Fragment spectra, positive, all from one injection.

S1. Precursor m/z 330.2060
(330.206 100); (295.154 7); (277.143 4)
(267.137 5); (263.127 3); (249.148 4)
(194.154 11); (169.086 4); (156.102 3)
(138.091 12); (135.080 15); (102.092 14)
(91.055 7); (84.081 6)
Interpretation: The ion is C20H28NO3+. Estimated probability 0.99. tR 393 s.
Ranked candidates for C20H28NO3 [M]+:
- CCCC[N+]1(C)C2CC(OC(=O)Cc3ccccc3)CC1C1OC12 0.14
- not listed 0.86
Assigned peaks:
- m/z 84.081 C5H10N+
- m/z 91.055 C7H7+
- m/z 102.092 C5H12NO+
- m/z 135.080 C9H11O+
- m/z 138.091 C8H12NO+
- m/z 156.102 C8H14NO2+
- m/z 169.086 C9H13O3+
- m/z 194.154 C12H20NO+
- m/z 249.148 C15H21O3+ (C5H7N lost)
- m/z 267.137 C18H19O2+ (C2H9NO lost)
- m/z 330.206 C20H28NO3+ (precursor)

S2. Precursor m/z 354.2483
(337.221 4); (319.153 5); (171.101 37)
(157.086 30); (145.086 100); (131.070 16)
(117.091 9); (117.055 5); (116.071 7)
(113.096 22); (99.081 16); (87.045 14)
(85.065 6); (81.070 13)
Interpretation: The ion is C16H36NO7+. Estimated probability 0.91. tR 393 s.
Assigned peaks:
- m/z 81.070 C6H9+
- m/z 85.065 C5H9O+
- m/z 87.045 C4H7O2+
- m/z 99.081 C6H11O+
- m/z 113.096 C7H13O+
- m/z 117.055 C5H9O3+
- m/z 117.091 C6H13O2+
- m/z 131.070 C6H11O3+
- m/z 145.086 C7H13O3+
- m/z 157.086 C8H13O3+
- m/z 171.101 C9H15O3+

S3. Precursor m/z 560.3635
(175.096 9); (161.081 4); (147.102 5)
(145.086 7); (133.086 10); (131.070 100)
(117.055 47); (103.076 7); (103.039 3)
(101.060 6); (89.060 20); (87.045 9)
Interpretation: Likely formula C25H50O12 ([M+NH4]+, ion C25H54NO12+). Estimated probability 0.99. tR 394 s.
Ranked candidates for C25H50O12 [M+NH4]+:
- COC(=O)CCOCCOCCOCCOCCOCCOCCOCCOCCOCCOC(C)C 0.18
- CCCCOCCOCCOCCOCCOCCOCCOCCOCCOCCOCC(=O)OC 0.06
- CCOCCOCCOCCOCCOCCOCCOCCOCCOCCOCCC(=O)OCC 0.04
- CC(C)(C)OC(=O)CCOCCOCCOCCOCCOCCOCCOCCOCCOCCO 0.04
- not listed 0.68
Assigned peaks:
- m/z 87.045 C4H7O2+
- m/z 89.060 C4H9O2+
- m/z 101.060 C5H9O2+
- m/z 103.076 C5H11O2+
- m/z 117.055 C5H9O3+
- m/z 131.070 C6H11O3+
- m/z 133.086 C6H13O3+
- m/z 145.086 C7H13O3+
- m/z 147.102 C7H15O3+
- m/z 175.096 C8H15O4+

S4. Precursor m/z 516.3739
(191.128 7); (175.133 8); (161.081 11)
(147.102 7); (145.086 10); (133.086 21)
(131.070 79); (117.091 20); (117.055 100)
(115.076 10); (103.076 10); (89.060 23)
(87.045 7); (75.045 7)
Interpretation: Likely formula C24H50O10 ([M+NH4]+, ion C24H54NO10+). Likely class: Organooxygen compounds. Estimated probability 0.94. tR 395 s.
Assigned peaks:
- m/z 75.045 C3H7O2+
- m/z 87.045 C4H7O2+
- m/z 89.060 C4H9O2+
- m/z 103.076 C5H11O2+
- m/z 115.076 C6H11O2+
- m/z 117.055 C5H9O3+
- m/z 117.091 C6H13O2+
- m/z 131.070 C6H11O3+
- m/z 133.086 C6H13O3+
- m/z 145.086 C7H13O3+
- m/z 147.102 C7H15O3+
- m/z 161.081 C7H13O4+
- m/z 175.133 C9H19O3+
- m/z 191.128 C9H19O4+

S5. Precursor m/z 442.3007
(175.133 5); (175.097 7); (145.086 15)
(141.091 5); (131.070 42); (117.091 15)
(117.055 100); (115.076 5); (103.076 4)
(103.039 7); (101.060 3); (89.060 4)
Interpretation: Likely formula C20H40O9 ([M+NH4]+, ion C20H44NO9+). Estimated probability 0.93. tR 395 s.
Assigned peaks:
- m/z 103.039 C4H7O3+
- m/z 115.076 C6H11O2+
- m/z 117.055 C5H9O3+
- m/z 117.091 C6H13O2+
- m/z 131.070 C6H11O3+
- m/z 141.091 C8H13O2+
- m/z 145.086 C7H13O3+
- m/z 175.097 C8H15O4+
- m/z 175.133 C9H19O3+

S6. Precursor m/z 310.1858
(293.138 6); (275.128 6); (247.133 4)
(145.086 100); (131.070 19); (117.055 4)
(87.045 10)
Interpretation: Likely formula C13H24O7 ([M+NH4]+, ion C13H28NO7+). Estimated probability 0.96. tR 397 s.
Assigned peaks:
- m/z 87.045 C4H7O2+
- m/z 131.070 C6H11O3+
- m/z 145.086 C7H13O3+

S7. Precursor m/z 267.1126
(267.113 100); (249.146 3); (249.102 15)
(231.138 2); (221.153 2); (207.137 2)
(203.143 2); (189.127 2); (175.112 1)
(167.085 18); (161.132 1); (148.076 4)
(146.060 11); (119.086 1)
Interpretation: Likely formula C16H14N2O2 ([M+H]+, ion C16H15N2O2+). Estimated probability 0.85. tR 398 s.
Assigned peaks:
- m/z 119.086 C9H11+
- m/z 146.060 C9H8NO+
- m/z 148.076 C9H10NO+
- m/z 167.085 C13H11+
- m/z 249.102 C16H13N2O+ (H2O lost)
- m/z 267.113 C16H15N2O2+ (precursor)

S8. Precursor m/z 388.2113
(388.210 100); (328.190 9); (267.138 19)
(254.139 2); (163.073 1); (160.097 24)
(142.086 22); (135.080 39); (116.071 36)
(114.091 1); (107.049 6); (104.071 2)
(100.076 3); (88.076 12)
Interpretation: The ion is C22H30NO5+. Estimated probability 1.00. tR 402 s.
Assigned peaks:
- m/z 88.076 C4H10NO+
- m/z 100.076 C5H10NO+
- m/z 104.071 C4H10NO2+
- m/z 107.049 C7H7O+
- m/z 116.071 C5H10NO2+
- m/z 135.080 C9H11O+
- m/z 142.086 C7H12NO2+
- m/z 160.097 C7H14NO3+
- m/z 254.139 C13H20NO4+
- m/z 267.138 C18H19O2+
- m/z 328.190 C20H26NO3+ (C2H4O2 lost)
- m/z 388.210 C22H30NO5+ (precursor)

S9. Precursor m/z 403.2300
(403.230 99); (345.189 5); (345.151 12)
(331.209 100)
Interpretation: Likely formula C18H36O8 ([M+Na]+, ion C18H36NaO8+). Estimated probability 0.96. tR 403 s.
Ranked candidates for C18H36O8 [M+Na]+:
- CCC(C)COCCOCCOCCOCCOCCOCCC(=O)O 0.20
- CC(O)COC(C)COC(C)COC(C)COC(C)COCCC(=O)O 0.18
- CCCCCOCCOCCOCCOCCOCCOCCC(=O)O 0.05
- not listed 0.57
Assigned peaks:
- m/z 331.209 C15H32NaO6+ (C3H4O2 lost)
- m/z 345.151 C14H26NaO8+ (C4H10 lost)
- m/z 345.189 C15H30NaO7+ (C3H6O lost)
- m/z 403.230 C18H36NaO8+ (precursor)

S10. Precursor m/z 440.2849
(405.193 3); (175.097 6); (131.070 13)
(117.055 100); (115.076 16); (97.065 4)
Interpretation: Likely formula C20H38O9 ([M+NH4]+, ion C20H42NO9+). Estimated probability 0.91. tR 404 s.
Assigned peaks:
- m/z 97.065 C6H9O+
- m/z 115.076 C6H11O2+
- m/z 117.055 C5H9O3+
- m/z 131.070 C6H11O3+
- m/z 175.097 C8H15O4+

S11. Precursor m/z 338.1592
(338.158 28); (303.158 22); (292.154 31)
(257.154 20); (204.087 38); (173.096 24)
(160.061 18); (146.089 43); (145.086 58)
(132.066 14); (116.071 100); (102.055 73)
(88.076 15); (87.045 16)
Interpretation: Likely formula C17H23NO6 ([M+H]+, ion C17H24NO6+). Likely class: Carboxylic acids and derivatives. Estimated probability 0.96. tR 404 s.
Assigned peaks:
- m/z 87.045 C4H7O2+
- m/z 88.076 C4H10NO+
- m/z 102.055 C4H8NO2+
- m/z 116.071 C5H10NO2+
- m/z 132.066 C5H10NO3+
- m/z 145.086 C7H13O3+
- m/z 160.061 C6H10NO4+
- m/z 173.096 C12H13O+
- m/z 204.087 C8H14NO5+
- m/z 292.154 C16H22NO4+ (CH2O2 lost)
- m/z 338.158 C17H24NO6+ (precursor)

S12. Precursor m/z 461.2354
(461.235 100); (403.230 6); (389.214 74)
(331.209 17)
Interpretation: Likely formula C20H38O10 ([M+Na]+, ion C20H38NaO10+). Likely class: Carboxylic acids and derivatives. Estimated probability 0.94. tR 407 s.
Ranked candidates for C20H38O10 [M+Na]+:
- CC(COC(C)COC(C)COC(C)COC(C)COC(C)C(=O)O)OCC(=O)O (in silico) 0.12
- C=CCOCCOCCOCCOCCOCCOCCOCCOCCC(=O)O 0.07
- not listed 0.81
Assigned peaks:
- m/z 331.209 C15H32NaO6+
- m/z 389.214 C17H34NaO8+ (C3H4O2 lost)
- m/z 403.230 C18H36NaO8+ (C2H2O2 lost)
- m/z 461.235 C20H38NaO10+ (precursor)

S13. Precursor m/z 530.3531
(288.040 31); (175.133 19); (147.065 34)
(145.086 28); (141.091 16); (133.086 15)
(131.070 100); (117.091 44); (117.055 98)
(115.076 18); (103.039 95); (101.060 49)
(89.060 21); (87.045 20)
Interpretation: Likely formula C24H48O11 ([M+NH4]+, ion C24H52NO11+). Likely class: Carboxylic acids and derivatives. Estimated probability 0.94. tR 411 s.
Ranked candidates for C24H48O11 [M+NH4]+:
- COCCOCCOCCOCCOCCOCCOCCOCCOCCC(=O)OC(C)(C)C 0.09
- CCCCOCCOCCOCCOCCOCCOCCOCCOCCOCCC(=O)OC 0.05
- not listed 0.86
Assigned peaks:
- m/z 87.045 C4H7O2+
- m/z 89.060 C4H9O2+
- m/z 101.060 C5H9O2+
- m/z 103.039 C4H7O3+
- m/z 115.076 C6H11O2+
- m/z 117.055 C5H9O3+
- m/z 117.091 C6H13O2+
- m/z 131.070 C6H11O3+
- m/z 133.086 C6H13O3+
- m/z 141.091 C8H13O2+
- m/z 145.086 C7H13O3+
- m/z 147.065 C6H11O4+
- m/z 175.133 C9H19O3+

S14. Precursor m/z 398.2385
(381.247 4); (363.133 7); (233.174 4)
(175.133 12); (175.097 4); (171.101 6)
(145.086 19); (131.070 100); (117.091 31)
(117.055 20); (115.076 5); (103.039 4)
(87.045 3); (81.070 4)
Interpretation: Likely formula C17H32O9 ([M+NH4]+, ion C17H36NO9+). Estimated probability 0.93. tR 412 s.
Assigned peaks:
- m/z 103.039 C4H7O3+
- m/z 115.076 C6H11O2+
- m/z 117.055 C5H9O3+
- m/z 117.091 C6H13O2+
- m/z 131.070 C6H11O3+
- m/z 145.086 C7H13O3+
- m/z 171.101 C9H15O3+
- m/z 175.133 C9H19O3+

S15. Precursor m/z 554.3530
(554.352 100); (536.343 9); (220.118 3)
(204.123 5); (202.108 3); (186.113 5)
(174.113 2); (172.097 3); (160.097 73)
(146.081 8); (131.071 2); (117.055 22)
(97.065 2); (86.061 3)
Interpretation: Likely formula C26H51NO11 ([M+H]+, ion C26H52NO11+). Estimated probability 0.86. tR 413 s.
Assigned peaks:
- m/z 86.061 C4H8NO+
- m/z 117.055 C5H9O3+
- m/z 146.081 C6H12NO3+
- m/z 160.097 C7H14NO3+
- m/z 172.097 C8H14NO3+
- m/z 186.113 C9H16NO3+
- m/z 202.108 C9H16NO4+
- m/z 204.123 C9H18NO4+
- m/z 220.118 C9H18NO5+
- m/z 536.343 C26H50NO10+ (H2O lost)
- m/z 554.352 C26H52NO11+ (precursor)

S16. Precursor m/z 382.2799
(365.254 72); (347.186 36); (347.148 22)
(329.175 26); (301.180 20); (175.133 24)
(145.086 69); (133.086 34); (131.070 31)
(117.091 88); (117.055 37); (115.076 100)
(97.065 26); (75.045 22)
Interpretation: Likely formula C18H36O7 ([M+NH4]+, ion C18H40NO7+). Estimated probability 0.96. tR 415 s.
Assigned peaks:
- m/z 75.045 C3H7O2+
- m/z 97.065 C6H9O+
- m/z 115.076 C6H11O2+
- m/z 117.055 C5H9O3+
- m/z 117.091 C6H13O2+
- m/z 131.070 C6H11O3+
- m/z 133.086 C6H13O3+
- m/z 145.086 C7H13O3+
- m/z 175.133 C9H19O3+
- m/z 365.254 C18H37O7+ (NH3 lost)

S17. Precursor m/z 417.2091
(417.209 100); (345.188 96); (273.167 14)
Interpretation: Likely formula C18H34O9 ([M+Na]+, ion C18H34NaO9+). Estimated probability 0.95. tR 417 s.
Ranked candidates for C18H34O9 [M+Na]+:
- O=C(O)CCOCCCOCCCOCCCOCCCOCCC(=O)O (in silico) 0.15
- C=CCOCCOCCOCCOCCOCCOCCOCCC(=O)O 0.08
- not listed 0.77
Assigned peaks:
- m/z 273.167 C12H26NaO5+
- m/z 345.188 C15H30NaO7+ (C3H4O2 lost)
- m/z 417.209 C18H34NaO9+ (precursor)

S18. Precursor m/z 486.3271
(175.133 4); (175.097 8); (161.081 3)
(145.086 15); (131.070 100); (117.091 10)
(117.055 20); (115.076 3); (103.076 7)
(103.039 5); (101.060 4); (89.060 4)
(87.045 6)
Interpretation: Likely formula C22H44O10 ([M+NH4]+, ion C22H48NO10+). Estimated probability 0.93. tR 420 s.
Ranked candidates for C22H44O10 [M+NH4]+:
- COCCOCCOCCOCCOCCOCCOCCOCCC(=O)OC(C)(C)C 0.18
- CCCCOCCOCCOCCOCCOCCOCCOCCOCCC(=O)OC 0.09
- CCOC(=O)CCOCCOCCOCCOCCOCCOCCOCCOC(C)C 0.08
- not listed 0.65
Assigned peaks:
- m/z 87.045 C4H7O2+
- m/z 89.060 C4H9O2+
- m/z 101.060 C5H9O2+
- m/z 103.039 C4H7O3+
- m/z 103.076 C5H11O2+
- m/z 117.055 C5H9O3+
- m/z 117.091 C6H13O2+
- m/z 131.070 C6H11O3+
- m/z 145.086 C7H13O3+
- m/z 175.097 C8H15O4+

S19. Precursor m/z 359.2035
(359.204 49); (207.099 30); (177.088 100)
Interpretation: The ion is C14H27N6O5+. Estimated probability 0.97. tR 420 s.
Ranked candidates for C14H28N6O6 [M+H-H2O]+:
- COCN(CO)c1nc(N(COC)COC)nc(N(COC)COC)n1 0.30
- not listed 0.70
Assigned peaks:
- m/z 177.088 C7H9N6+
- m/z 359.204 C14H27N6O5+ (precursor)

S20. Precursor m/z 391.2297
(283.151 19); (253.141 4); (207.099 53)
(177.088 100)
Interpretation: C15H30N6O6, seen as [M+H]+. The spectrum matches Hexa(methoxymethyl)melamine, COCN(COC)c1nc(N(COC)COC)nc(N(COC)COC)n1 (MSI level 2). tR 422 s.
Assigned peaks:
- m/z 177.088 C7H9N6+
- m/z 253.141 C9H21N2O6+

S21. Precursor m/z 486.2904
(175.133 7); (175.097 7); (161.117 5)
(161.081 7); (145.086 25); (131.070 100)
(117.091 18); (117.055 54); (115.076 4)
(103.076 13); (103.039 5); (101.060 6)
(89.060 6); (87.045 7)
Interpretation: Likely formula C21H40O11 ([M+NH4]+, ion C21H44NO11+). Estimated probability 0.97. tR 423 s.
Ranked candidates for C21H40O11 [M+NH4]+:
- CCOC(=O)CCOCCOCCOCCOCCOCCOCCOCCC(=O)OC 0.05
- COC(=O)COCCOCCOCCOCCOCCOCCOCC(=O)OC(C)(C)C 0.05
- not listed 0.90
Assigned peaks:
- m/z 87.045 C4H7O2+
- m/z 89.060 C4H9O2+
- m/z 101.060 C5H9O2+
- m/z 103.039 C4H7O3+
- m/z 103.076 C5H11O2+
- m/z 115.076 C6H11O2+
- m/z 117.055 C5H9O3+
- m/z 117.091 C6H13O2+
- m/z 131.070 C6H11O3+
- m/z 145.086 C7H13O3+
- m/z 161.081 C7H13O4+
- m/z 161.117 C8H17O3+
- m/z 175.097 C8H15O4+
- m/z 175.133 C9H19O3+

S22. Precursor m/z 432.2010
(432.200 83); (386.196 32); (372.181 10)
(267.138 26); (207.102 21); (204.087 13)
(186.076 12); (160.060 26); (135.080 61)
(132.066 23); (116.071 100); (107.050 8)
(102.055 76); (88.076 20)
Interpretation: The ion is C23H30NO7+. Estimated probability 0.99. tR 432 s.
Assigned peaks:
- m/z 88.076 C4H10NO+
- m/z 102.055 C4H8NO2+
- m/z 107.050 C7H7O+
- m/z 116.071 C5H10NO2+
- m/z 132.066 C5H10NO3+
- m/z 135.080 C9H11O+
- m/z 160.060 C6H10NO4+
- m/z 186.076 C8H12NO4+
- m/z 204.087 C8H14NO5+
- m/z 207.102 C12H15O3+
- m/z 267.138 C18H19O2+
- m/z 372.181 C21H26NO5+ (C2H4O2 lost)
- m/z 386.196 C22H28NO5+ (CH2O2 lost)
- m/z 432.200 C23H30NO7+ (precursor)

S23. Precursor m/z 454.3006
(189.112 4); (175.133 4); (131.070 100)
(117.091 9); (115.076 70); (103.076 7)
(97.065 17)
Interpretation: Best ion formula, uncertain: C21H44NO9+. Estimated probability 0.66. tR 433 s.
Assigned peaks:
- m/z 97.065 C6H9O+
- m/z 103.076 C5H11O2+
- m/z 115.076 C6H11O2+
- m/z 117.091 C6H13O2+
- m/z 131.070 C6H11O3+
- m/z 175.133 C9H19O3+

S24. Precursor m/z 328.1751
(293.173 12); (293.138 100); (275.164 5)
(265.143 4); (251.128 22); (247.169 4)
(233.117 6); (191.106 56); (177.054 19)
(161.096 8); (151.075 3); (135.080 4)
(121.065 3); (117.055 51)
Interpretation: Likely formula C16H22O6 ([M+NH4]+, ion C16H26NO6+). Estimated probability 0.99. tR 453 s.
Assigned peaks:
- m/z 117.055 C5H9O3+
- m/z 135.080 C9H11O+
- m/z 161.096 C11H13O+
- m/z 177.054 C10H9O3+
- m/z 191.106 C12H15O2+
- m/z 233.117 C14H17O3+ (C2H9NO3 lost)
- m/z 251.128 C14H19O4+ (C2H7NO2 lost)
- m/z 293.138 C16H21O5+ (H2O + NH3 lost)

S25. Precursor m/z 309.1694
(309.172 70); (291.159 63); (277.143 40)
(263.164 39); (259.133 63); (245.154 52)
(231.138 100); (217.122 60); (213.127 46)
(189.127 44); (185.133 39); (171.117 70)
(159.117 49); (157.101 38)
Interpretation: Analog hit: Verrucarol | CC1=CC2OC3CC(O)C(C)(C2(CO)CC1)C31CO1 | [M+H]+ | delta +42.0106 | +C2H2O. So [M+H]+ of C17H24O5. The formula is firmer than the structure. tR 454 s.
Assigned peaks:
- m/z 157.101 C12H13+
- m/z 159.117 C12H15+
- m/z 171.117 C13H15+
- m/z 185.133 C14H17+
- m/z 189.127 C13H17O+
- m/z 213.127 C15H17O+ (C2H8O4 lost)
- m/z 217.122 C14H17O2+ (C3H8O3 lost)
- m/z 231.138 C15H19O2+ (C2H6O3 lost)
- m/z 245.154 C16H21O2+ (CH2O2 + H2O lost)
- m/z 291.159 C17H23O4+ (H2O lost)
- m/z 309.172 C17H25O5+ (precursor)

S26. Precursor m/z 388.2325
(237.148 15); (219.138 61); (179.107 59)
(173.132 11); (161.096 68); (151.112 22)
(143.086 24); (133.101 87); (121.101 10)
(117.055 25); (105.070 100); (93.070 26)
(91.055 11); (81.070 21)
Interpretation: Likely formula C19H30O7 ([M+NH4]+, ion C19H34NO7+). Estimated probability 0.96. tR 463 s.
Assigned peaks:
- m/z 81.070 C6H9+
- m/z 91.055 C7H7+
- m/z 93.070 C7H9+
- m/z 105.070 C8H9+
- m/z 117.055 C5H9O3+
- m/z 121.101 C9H13+
- m/z 133.101 C10H13+
- m/z 143.086 C11H11+
- m/z 151.112 C10H15O+
- m/z 161.096 C11H13O+
- m/z 173.132 C13H17+
- m/z 179.107 C11H15O2+
- m/z 237.148 C14H21O3+

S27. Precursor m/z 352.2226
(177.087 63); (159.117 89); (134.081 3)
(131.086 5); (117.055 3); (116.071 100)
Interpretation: Best ion formula, uncertain: C18H30N3O4+. Estimated probability 0.75. tR 470 s.
Assigned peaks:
- m/z 116.071 C5H10NO2+
- m/z 131.086 C10H11+
- m/z 159.117 C12H15+
- m/z 177.087 C6H13N2O4+

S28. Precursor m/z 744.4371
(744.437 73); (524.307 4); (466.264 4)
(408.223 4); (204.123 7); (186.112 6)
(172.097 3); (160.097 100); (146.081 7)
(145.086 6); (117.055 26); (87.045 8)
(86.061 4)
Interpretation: The ion is best explained as C34H66NO16+. tR 470 s.
Assigned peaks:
- m/z 87.045 C4H7O2+
- m/z 117.055 C5H9O3+
- m/z 145.086 C7H13O3+
- m/z 146.081 C6H12NO3+
- m/z 160.097 C7H14NO3+
- m/z 186.112 C9H16NO3+
- m/z 204.123 C9H18NO4+
- m/z 466.264 C21H40NO10+
- m/z 744.437 C34H66NO16+ (precursor)

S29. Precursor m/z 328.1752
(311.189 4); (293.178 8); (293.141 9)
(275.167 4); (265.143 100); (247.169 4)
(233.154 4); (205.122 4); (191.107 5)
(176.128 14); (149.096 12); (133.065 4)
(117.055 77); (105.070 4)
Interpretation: Likely formula C16H22O6 ([M+NH4]+, ion C16H26NO6+). Estimated probability 0.97. tR 477 s.
Assigned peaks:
- m/z 117.055 C5H9O3+
- m/z 149.096 C10H13O+
- m/z 176.128 C8H18NO3+
- m/z 191.107 C12H15O2+
- m/z 205.122 C13H17O2+
- m/z 265.143 C15H21O4+ (CH5NO2 lost)

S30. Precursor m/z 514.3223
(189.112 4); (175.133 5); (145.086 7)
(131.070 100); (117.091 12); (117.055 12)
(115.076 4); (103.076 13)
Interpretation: Likely formula C23H44O11 ([M+NH4]+, ion C23H48NO11+). Estimated probability 0.96. tR 479 s.
Ranked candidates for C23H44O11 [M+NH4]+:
- C=COCCOCCOCCOCCOCCOCCOCCOCCOCCC(=O)OCC 0.17
- C=CCOCCOCCOCCOCCOCCOCCOCCOCCOCCC(=O)OC 0.04
- not listed 0.79
Assigned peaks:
- m/z 103.076 C5H11O2+
- m/z 115.076 C6H11O2+
- m/z 117.055 C5H9O3+
- m/z 117.091 C6H13O2+
- m/z 131.070 C6H11O3+
- m/z 145.086 C7H13O3+
- m/z 175.133 C9H19O3+
- m/z 189.112 C9H17O4+

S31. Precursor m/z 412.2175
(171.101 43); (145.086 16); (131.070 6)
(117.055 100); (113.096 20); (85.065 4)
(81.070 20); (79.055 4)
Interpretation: Likely formula C17H30O10 ([M+NH4]+, ion C17H34NO10+). Estimated probability 0.88. tR 484 s.
Assigned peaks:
- m/z 81.070 C6H9+
- m/z 85.065 C5H9O+
- m/z 113.096 C7H13O+
- m/z 117.055 C5H9O3+
- m/z 131.070 C6H11O3+
- m/z 145.086 C7H13O3+
- m/z 171.101 C9H15O3+

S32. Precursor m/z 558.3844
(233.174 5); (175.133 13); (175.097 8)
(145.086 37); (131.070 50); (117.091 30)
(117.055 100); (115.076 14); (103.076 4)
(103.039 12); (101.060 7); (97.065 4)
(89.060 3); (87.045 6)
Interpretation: Likely formula C26H52O11 ([M+NH4]+, ion C26H56NO11+). Estimated probability 0.96. tR 485 s.
Ranked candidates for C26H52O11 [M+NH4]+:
- CC(O)COC(C)COC(C)COC(C)COC(C)COC(C)COC(C)COC(C)COCC(=O)O (in silico) 0.09
- CC(CO)OCC(C)OCC(C)OCC(C)OCC(C)OCC(C)OCC(C)OCC(C)OCC(=O)O (in silico) 0.03
- not listed 0.88
Assigned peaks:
- m/z 87.045 C4H7O2+
- m/z 101.060 C5H9O2+
- m/z 103.039 C4H7O3+
- m/z 103.076 C5H11O2+
- m/z 115.076 C6H11O2+
- m/z 117.055 C5H9O3+
- m/z 117.091 C6H13O2+
- m/z 131.070 C6H11O3+
- m/z 145.086 C7H13O3+
- m/z 175.097 C8H15O4+
- m/z 175.133 C9H19O3+
- m/z 233.174 C12H25O4+

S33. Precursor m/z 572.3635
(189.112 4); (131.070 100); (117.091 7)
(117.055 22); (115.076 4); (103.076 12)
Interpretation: Likely formula C26H50O12 ([M+NH4]+, ion C26H54NO12+). Estimated probability 0.93. tR 486 s.
Assigned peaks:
- m/z 103.076 C5H11O2+
- m/z 117.055 C5H9O3+
- m/z 117.091 C6H13O2+
- m/z 131.070 C6H11O3+

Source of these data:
Source given for the study: environmental samples
Mass spectrometer: Q Exactive
Preparation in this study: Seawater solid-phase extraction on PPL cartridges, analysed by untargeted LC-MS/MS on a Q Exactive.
Material: coastal sea water DOM
Extract: PPL solid-phase extraction
Study: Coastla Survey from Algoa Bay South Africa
